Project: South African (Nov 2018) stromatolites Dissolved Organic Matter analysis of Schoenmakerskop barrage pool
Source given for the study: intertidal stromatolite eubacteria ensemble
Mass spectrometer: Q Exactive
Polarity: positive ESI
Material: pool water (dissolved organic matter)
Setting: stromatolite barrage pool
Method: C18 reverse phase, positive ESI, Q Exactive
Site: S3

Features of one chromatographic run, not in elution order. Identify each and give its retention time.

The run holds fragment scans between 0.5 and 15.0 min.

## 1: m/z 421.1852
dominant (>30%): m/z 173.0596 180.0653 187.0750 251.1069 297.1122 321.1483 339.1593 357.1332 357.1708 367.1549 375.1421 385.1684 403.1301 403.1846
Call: Ion C22H29O8+, likely [M+H]+ of C22H28O8; structure open. Estimated probability 0.91. Eluted at 4.8 min.
Peak assignments: 173.0596 = C11H9O2+; 187.0750 = C12H11O2+; 321.1483 = C21H21O3+ loss of CH8O5; 339.1593 = C21H23O4+ loss of CH6O4; 357.1332 = C20H21O6+ loss of C2H8O2; 367.1549 = C22H23O5+ loss of 3 H2O

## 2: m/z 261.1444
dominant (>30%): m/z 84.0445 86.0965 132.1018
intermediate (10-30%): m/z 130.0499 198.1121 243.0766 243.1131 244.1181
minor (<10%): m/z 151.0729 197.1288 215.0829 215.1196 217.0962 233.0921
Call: Ion C11H21N2O5+, likely [M+H]+ of C11H20N2O5; structure open. Class: Carboxylic acids and derivatives. Estimated probability 0.98. Eluted at 2.8 min.
Ranked candidates for C11H20N2O5 [M+H]+: 0.30 gamma-Glutamylleucine, CC(C)CC(NC(=O)CCC(N)C(=O)O)C(=O)O; 0.11 gamma-Glu-Ile, CCC(C)C(NC(=O)CCC(N)C(=O)O)C(=O)O; 0.59 not listed
Peak assignments: 84.0445 = C4H6NO+ loss of C7H15NO4; 86.0965 = C5H12N+ loss of C6H9NO5; 130.0499 = C5H8NO3+ loss of C6H13NO2; 132.1018 = C6H14NO2+ loss of C5H7NO3; 197.1288 = C10H17N2O2+ loss of CH2O2 + H2O; 198.1121 = C10H16NO3+ loss of CH5NO2; 244.1181 = C11H18NO5+ loss of NH3

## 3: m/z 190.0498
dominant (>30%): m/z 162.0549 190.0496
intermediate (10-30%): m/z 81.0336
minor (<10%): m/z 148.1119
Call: Ion C10H8NO3+, likely [M+H]+ of C10H7NO3; structure open. Estimated probability 0.91. Eluted at 3.0 min.
Ranked candidates for C10H7NO3 [M+H]+: 0.43 Kynurenic acid, O=C(O)c1cc(=O)c2ccccc2[nH]1; 0.06 (8-hydroxyquinolin-2-yl) formate, O=COc1ccc2cccc(O)c2n1; 0.51 not listed
Peak assignments: 81.0336 = C5H5O+ loss of C5H3NO2; 162.0549 = C9H8NO2+ loss of CO; 190.0496 = precursor

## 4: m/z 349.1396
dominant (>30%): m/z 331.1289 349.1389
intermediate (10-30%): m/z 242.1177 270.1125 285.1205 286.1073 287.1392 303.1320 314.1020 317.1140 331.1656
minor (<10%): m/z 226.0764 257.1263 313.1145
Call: The ion is C17H21N2O6+. Estimated probability 0.99. Eluted at 4.1 min.
Peak assignments: 242.1177 = C15H16NO2+ loss of C2H5NO4; 270.1125 = C16H16NO3+ loss of CH5NO3; 285.1205 = C13H19NO6+•; 286.1073 = C16H16NO4+ loss of CH5NO2; 287.1392 = C16H19N2O3+ loss of CH2O3; 314.1020 = C17H16NO5+ loss of H2O + NH3; 317.1140 = C16H17N2O5+ loss of CH4O; 331.1289 = C17H19N2O5+ loss of H2O; 349.1389 = precursor

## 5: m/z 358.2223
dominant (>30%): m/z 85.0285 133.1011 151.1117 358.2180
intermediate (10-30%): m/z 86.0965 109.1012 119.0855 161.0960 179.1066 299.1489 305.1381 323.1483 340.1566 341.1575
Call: Level 3: CAR 11:2;O2 | C18H31NO6 | [M+H]+. Only the carbons, unsaturation and extra oxygens of the chain are known. Eluted at 5.3 min.
Peak assignments: 85.0285 = C4H5O2+; 86.0965 = C5H12N+; 109.1012 = C8H13+; 119.0855 = C9H11+; 151.1117 = C10H15O+; 161.0960 = C11H13O+ loss of C7H19NO5; 179.1066 = C11H15O2+ loss of C7H17NO4; 299.1489 = C15H23O6+ loss of C3H9N; 358.2180 = precursor

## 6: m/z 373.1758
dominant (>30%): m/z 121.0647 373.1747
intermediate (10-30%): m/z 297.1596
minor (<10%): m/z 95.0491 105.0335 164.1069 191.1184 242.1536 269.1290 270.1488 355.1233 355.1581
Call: The ion is C20H25N2O5+. Estimated probability 0.99. Eluted at 5.4 min.
Peak assignments: 121.0647 = C8H9O+; 297.1596 = C18H21N2O2+ loss of C2H4O3; 373.1747 = precursor

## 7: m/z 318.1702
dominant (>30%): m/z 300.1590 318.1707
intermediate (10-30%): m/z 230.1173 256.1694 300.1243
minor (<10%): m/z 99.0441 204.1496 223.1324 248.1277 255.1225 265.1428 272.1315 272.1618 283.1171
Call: The ion is C18H24NO4+. Estimated probability 0.96. Eluted at 5.1 min.
Peak assignments: 99.0441 = C5H7O2+; 223.1324 = C13H19O3+ loss of C5H5NO; 230.1173 = C14H16NO2+ loss of C4H8O2; 248.1277 = C14H18NO3+ loss of C4H6O; 256.1694 = C17H22NO+ loss of CH2O3; 265.1428 = C15H21O4+ loss of C3H3N; 300.1590 = C18H22NO3+ loss of H2O; 318.1707 = precursor

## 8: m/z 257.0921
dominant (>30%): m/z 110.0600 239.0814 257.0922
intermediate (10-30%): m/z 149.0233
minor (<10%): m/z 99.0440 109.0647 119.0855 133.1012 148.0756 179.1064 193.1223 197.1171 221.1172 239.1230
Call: Ion C14H13N2O3+, likely [M+H]+ of C14H12N2O3; structure open. Class: Benzene and substituted derivatives. Estimated probability 1.00. Eluted at 5.0 min.
Peak assignments: 110.0600 = C6H8NO+ loss of C8H5NO2; 149.0233 = C8H5O3+ loss of C6H8N2; 239.0814 = C14H11N2O2+ loss of H2O; 257.0922 = precursor

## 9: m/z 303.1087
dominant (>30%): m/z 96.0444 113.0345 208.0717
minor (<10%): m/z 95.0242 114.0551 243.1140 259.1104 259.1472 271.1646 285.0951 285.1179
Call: C14H15N4O4+ fits the precursor and fragments; [M+H]+ of C14H14N4O4. Structure not assigned. Eluted at 1.8 min.
Peak assignments: 95.0242 = C4H3N2O+; 96.0444 = C5H6NO+; 113.0345 = C4H5N2O2+ loss of C10H10N2O2; 208.0717 = C9H10N3O3+ loss of C5H5NO

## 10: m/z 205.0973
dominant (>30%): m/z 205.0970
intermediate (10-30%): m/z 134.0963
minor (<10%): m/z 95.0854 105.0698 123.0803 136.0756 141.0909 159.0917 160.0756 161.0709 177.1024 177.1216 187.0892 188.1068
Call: The ion is C11H13N2O2+. Estimated probability 1.00. Eluted at 3.3 min.
Peak assignments: 95.0854 = C7H11+ loss of C4H2N2O2; 105.0698 = C8H9+ loss of C3H4N2O2; 134.0963 = C9H12N+ loss of C2HNO2; 136.0756 = C8H10NO+ loss of C3H3NO; 159.0917 = C10H11N2+ loss of CH2O2; 160.0756 = C10H10NO+ loss of CH3NO; 161.0709 = C9H9N2O+ loss of C2H4O; 177.1024 = C10H13N2O+ loss of CO; 205.0970 = precursor

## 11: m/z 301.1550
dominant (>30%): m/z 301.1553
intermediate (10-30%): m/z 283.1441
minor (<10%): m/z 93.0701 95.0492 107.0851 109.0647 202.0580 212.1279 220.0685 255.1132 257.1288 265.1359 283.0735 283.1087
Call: The ion is C17H21N2O3+. Estimated probability 0.98. Eluted at 4.3 min.
Peak assignments: 93.0701 = C7H9+; 95.0492 = C6H7O+; 107.0851 = C8H11+ loss of C9H10N2O3; 109.0647 = C7H9O+ loss of C10H12N2O2; 212.1279 = C11H18NO3+ loss of C6H3N; 255.1132 = C15H15N2O2+ loss of C2H6O; 257.1288 = C15H17N2O2+ loss of C2H4O; 283.1441 = C17H19N2O2+ loss of H2O; 301.1553 = precursor

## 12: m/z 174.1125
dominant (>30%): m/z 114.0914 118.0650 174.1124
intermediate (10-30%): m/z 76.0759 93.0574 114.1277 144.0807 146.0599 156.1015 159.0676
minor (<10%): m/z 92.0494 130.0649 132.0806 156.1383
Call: Ion C8H16NO3+, likely [M+H]+ of C8H15NO3; structure open. Estimated probability 0.92. Eluted at 4.6 min.
Peak assignments: 76.0759 = C3H10NO+ loss of C5H6O2; 92.0494 = C6H6N+ loss of C2H10O3; 93.0574 = C6H7N+•; 114.0914 = C6H12NO+ loss of C2H4O2; 156.1015 = C8H14NO2+ loss of H2O; 174.1124 = precursor

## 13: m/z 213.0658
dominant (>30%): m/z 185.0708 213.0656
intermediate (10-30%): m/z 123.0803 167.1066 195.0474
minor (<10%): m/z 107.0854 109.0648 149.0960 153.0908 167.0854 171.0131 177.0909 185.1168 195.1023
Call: Ion C12H9N2O2+, likely [M+H]+ of C12H8N2O2; structure open. Estimated probability 0.99. Eluted at 4.3 min.
Ranked candidates for C12H8N2O2 [M+H]+: 0.22 9H-pyrido[3,4-b]indole-3-carboxylic acid, O=C(O)c1cc2c(cn1)[nH]c1ccccc12; 0.78 not listed
Peak assignments: 185.0708 = C11H9N2O+ loss of CO; 213.0656 = precursor

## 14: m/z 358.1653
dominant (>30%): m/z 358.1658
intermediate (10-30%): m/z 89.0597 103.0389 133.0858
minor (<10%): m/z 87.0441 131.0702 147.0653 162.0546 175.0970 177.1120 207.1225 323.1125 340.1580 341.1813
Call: Level 4: C20H24NO5+. Eluted at 3.4 min.
Peak assignments: 87.0441 = C4H7O2+; 103.0389 = C4H7O3+; 131.0702 = C6H11O3+; 147.0653 = C6H11O4+; 162.0546 = C9H8NO2+ loss of C11H16O3; 175.0970 = C8H15O4+ loss of C12H9NO; 358.1658 = precursor

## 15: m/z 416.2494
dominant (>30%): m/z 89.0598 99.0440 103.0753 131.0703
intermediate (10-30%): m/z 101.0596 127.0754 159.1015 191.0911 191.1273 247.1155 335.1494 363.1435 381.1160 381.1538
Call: Ion C17H38NO10+, likely [M+NH4]+ of C17H34O10; structure open. Estimated probability 0.92. Eluted at 4.7 min.
Peak assignments: 89.0598 = C4H9O2+; 99.0440 = C5H7O2+; 101.0596 = C5H9O2+; 103.0753 = C5H11O2+; 127.0754 = C7H11O2+; 131.0703 = C6H11O3+; 159.1015 = C8H15O3+; 191.0911 = C8H15O5+; 191.1273 = C9H19O4+

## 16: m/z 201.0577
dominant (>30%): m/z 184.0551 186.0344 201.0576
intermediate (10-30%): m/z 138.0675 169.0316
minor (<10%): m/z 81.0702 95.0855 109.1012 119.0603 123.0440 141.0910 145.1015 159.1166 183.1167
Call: Ion C9H13O3S+, likely [M+H]+ of C9H12O3S; structure open. Estimated probability 0.94. Eluted at 5.3 min.
Ranked candidates for C9H12O3S [M+H]+: 0.06 1,4-dimethoxy-2-methylsulfinylbenzene, COc1ccc(OC)c(S(C)=O)c1; 0.06 1,2-dimethoxy-4-methylsulfinylbenzene, COc1ccc(S(C)=O)cc1OC; 0.88 not listed
Peak assignments: 81.0702 = C6H9+ loss of C3H4O3S; 95.0855 = C7H11+ loss of C2H2O3S; 109.1012 = C8H13+ loss of CO3S; 123.0440 = C7H7O2+ loss of C2H6OS; 138.0675 = C8H10O2+•; 141.0910 = C8H13O2+ loss of COS; 169.0316 = C8H9O2S+ loss of CH4O; 184.0551 = C9H12O2S+•; 186.0344 = C8H10O3S+•; 201.0576 = precursor

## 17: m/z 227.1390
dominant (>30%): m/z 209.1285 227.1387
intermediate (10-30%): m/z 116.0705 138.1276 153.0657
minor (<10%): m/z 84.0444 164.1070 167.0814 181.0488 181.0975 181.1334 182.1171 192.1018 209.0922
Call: Ion C11H19N2O3+, likely [M+H]+ of C11H18N2O3; structure open. Estimated probability 0.77. Eluted at 1.5 min.
Peak assignments: 84.0444 = C4H6NO+ loss of C7H13NO2; 116.0705 = C5H10NO2+ loss of C6H9NO; 138.1276 = C9H16N+ loss of C2H3NO3; 153.0657 = C7H9N2O2+ loss of C4H10O; 164.1070 = C10H14NO+ loss of CH5NO2; 167.0814 = C8H11N2O2+ loss of C3H8O; 181.0975 = C9H13N2O2+ loss of C2H6O; 181.1334 = C10H17N2O+ loss of CH2O2; 182.1171 = C10H16NO2+ loss of CH3NO; 192.1018 = C11H14NO2+ loss of H2O + NH3; 209.1285 = C11H17N2O2+ loss of H2O; 227.1387 = precursor

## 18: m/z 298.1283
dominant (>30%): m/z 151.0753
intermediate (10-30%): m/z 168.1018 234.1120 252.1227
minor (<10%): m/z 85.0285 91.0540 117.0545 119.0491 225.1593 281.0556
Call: The ion is C14H20NO6+. Estimated probability 1.00. Eluted at 3.5 min.
Peak assignments: 85.0285 = C4H5O2+; 117.0545 = C5H9O3+ loss of C9H11NO3; 151.0753 = C9H11O2+ loss of C5H9NO4; 168.1018 = C9H14NO2+ loss of C5H6O4; 234.1120 = C13H16NO3+ loss of CH2O2 + H2O; 252.1227 = C13H18NO4+ loss of CH2O2

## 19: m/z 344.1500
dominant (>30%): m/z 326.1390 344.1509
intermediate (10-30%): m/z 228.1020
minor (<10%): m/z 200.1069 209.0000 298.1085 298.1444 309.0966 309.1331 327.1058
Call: Tentative composition C19H22NO5+. Estimated probability 0.53. Eluted at 3.8 min.
Peak assignments: 200.1069 = C13H14NO+ loss of C6H8O4; 228.1020 = C14H14NO2+ loss of C5H8O3; 326.1390 = C19H20NO4+ loss of H2O; 344.1509 = precursor

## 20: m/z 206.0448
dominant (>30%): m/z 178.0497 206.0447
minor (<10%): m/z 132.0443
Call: Ion C10H8NO4+, likely [M+H]+ of C10H7NO4; structure open. Class: Quinolines and derivatives. Estimated probability 0.98. Eluted at 2.6 min.
Ranked candidates for C10H7NO4 [M+H]+: 0.26 xanthurenic acid, O=C(O)c1cc(O)c2cccc(O)c2n1; 0.74 not listed
Peak assignments: 132.0443 = C8H6NO+ loss of C2H2O3; 178.0497 = C9H8NO3+ loss of CO; 206.0447 = precursor

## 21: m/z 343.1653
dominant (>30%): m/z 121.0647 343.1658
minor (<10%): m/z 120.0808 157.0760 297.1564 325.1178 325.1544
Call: Ion C19H23N2O4+, likely [M+H]+ of C19H22N2O4; structure open. Estimated probability 0.77. Eluted at 5.2 min.
Peak assignments: 120.0808 = C8H10N+; 121.0647 = C8H9O+; 325.1544 = C19H21N2O3+ loss of H2O; 343.1658 = precursor

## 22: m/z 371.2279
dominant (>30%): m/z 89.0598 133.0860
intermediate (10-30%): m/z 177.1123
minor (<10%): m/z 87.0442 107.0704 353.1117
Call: [M+H]+ of C16H34O9: Octaethylene glycol, OCCOCCOCCOCCOCCOCCOCCOCCO. Class: Organooxygen compounds. Estimated probability 0.92. Eluted at 3.6 min.
Ranked candidates for C16H34O9 [M+H]+: 0.92 Octaethylene glycol, OCCOCCOCCOCCOCCOCCOCCOCCO; 0.08 not listed
Peak assignments: 87.0442 = C4H7O2+; 89.0598 = C4H9O2+ (*CCOCCO); 177.1123 = C8H17O4+ (*CCOCCOCCOCCO)

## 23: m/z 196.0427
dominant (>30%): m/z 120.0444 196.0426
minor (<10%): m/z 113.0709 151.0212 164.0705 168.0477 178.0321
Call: The ion is C9H10NO2S+. Estimated probability 0.99. Eluted at 5.7 min.
Peak assignments: 120.0444 = C7H6NO+ loss of C2H4OS; 151.0212 = C8H7OS+ loss of CH3NO; 178.0321 = C9H8NOS+ loss of H2O; 196.0426 = precursor

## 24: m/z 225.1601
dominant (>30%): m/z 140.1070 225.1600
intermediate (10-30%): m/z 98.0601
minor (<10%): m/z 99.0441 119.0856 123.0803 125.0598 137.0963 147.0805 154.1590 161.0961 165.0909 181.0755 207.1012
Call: Ion C12H21N2O2+, likely [M+H]+ of C12H20N2O2; structure open. Estimated probability 0.82. Eluted at 3.8 min.
Ranked candidates for C12H20N2O2 [M+H]+: 0.11 1-[4-(2-oxopyrrolidin-1-yl)butyl]pyrrolidin-2-one, O=C1CCCN1CCCCN1CCCC1=O; 0.06 N-[4-[[(E)-but-2-enoyl]amino]butyl]but-2-enamide, CC=CC(=O)NCCCCNC(=O)C=CC; 0.83 not listed
Peak assignments: 98.0601 = C5H8NO+ loss of C7H13NO; 99.0441 = C5H7O2+ loss of C7H14N2; 119.0856 = C9H11+ loss of C3H10N2O2; 125.0598 = C7H9O2+ loss of C5H12N2; 137.0963 = C9H13O+ loss of C3H8N2O; 140.1070 = C8H14NO+ loss of C4H7NO; 147.0805 = C10H11O+ loss of C2H10N2O; 154.1590 = C10H20N+ loss of C2HNO2; 161.0961 = C11H13O+ loss of CH8N2O; 165.0909 = C10H13O2+ loss of C2H8N2; 225.1600 = precursor

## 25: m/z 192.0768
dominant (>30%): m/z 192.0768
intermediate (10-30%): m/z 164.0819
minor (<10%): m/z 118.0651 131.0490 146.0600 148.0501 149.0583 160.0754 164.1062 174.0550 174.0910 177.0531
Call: Ion C9H10N3O2+, likely [M+H]+ of C9H9N3O2; structure open. Estimated probability 0.91. Eluted at 4.3 min.
Peak assignments: 118.0651 = C8H8N+ loss of CH2N2O2; 148.0501 = C7H6N3O+ loss of C2H4O; 149.0583 = C7H7N3O+•; 164.0819 = C8H10N3O+ loss of CO; 177.0531 = C8H7N3O2+•; 192.0768 = precursor

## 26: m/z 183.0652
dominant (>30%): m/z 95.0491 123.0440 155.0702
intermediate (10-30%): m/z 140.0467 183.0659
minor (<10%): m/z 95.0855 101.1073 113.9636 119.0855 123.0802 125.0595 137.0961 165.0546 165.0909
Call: Ion C9H11O4+, likely [M+H]+ of C9H10O4; structure open. Estimated probability 0.96. Eluted at 4.5 min.
Ranked candidates for C9H10O4 [M+H]+: 0.28 Syringaldehyde, COc1cc(C=O)cc(OC)c1O; 0.03 5-hydroxy-2,4-dimethoxybenzaldehyde, COc1cc(OC)c(C=O)cc1O; 0.03 4-hydroxy-2,5-dimethoxybenzaldehyde, COc1cc(C=O)c(OC)cc1O; 0.66 not listed
Peak assignments: 95.0491 = C6H7O+ loss of C3H4O3; 123.0440 = C7H7O2+ loss of C2H4O2; 140.0467 = C7H8O3+•; 155.0702 = C8H11O3+ loss of CO; 165.0546 = C9H9O3+ loss of H2O; 183.0659 = precursor

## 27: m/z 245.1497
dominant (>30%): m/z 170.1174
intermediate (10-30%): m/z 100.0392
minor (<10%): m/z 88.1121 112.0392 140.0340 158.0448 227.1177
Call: Ion C11H21N2O4+, likely [M+H]+ of C11H20N2O4; structure open. Class: Carboxylic acids and derivatives. Estimated probability 1.00. Eluted at 4.3 min.
Ranked candidates for C11H20N2O4 [M+H]+: 0.43 2-[[4-(3-methylbutylamino)-4-oxobutanoyl]amino]acetic acid, CC(C)CCNC(=O)CCC(=O)NCC(=O)O; 0.32 2-[[4-oxo-4-(pentylamino)butanoyl]amino]acetic acid, CCCCCNC(=O)CCC(=O)NCC(=O)O; 0.25 not listed
Peak assignments: 88.1121 = C5H14N+ loss of C6H7NO4; 100.0392 = C4H6NO2+ loss of C7H15NO2; 112.0392 = C5H6NO2+ loss of C6H15NO2; 158.0448 = C6H8NO4+ loss of C5H13N; 170.1174 = C9H16NO2+ loss of C2H5NO2
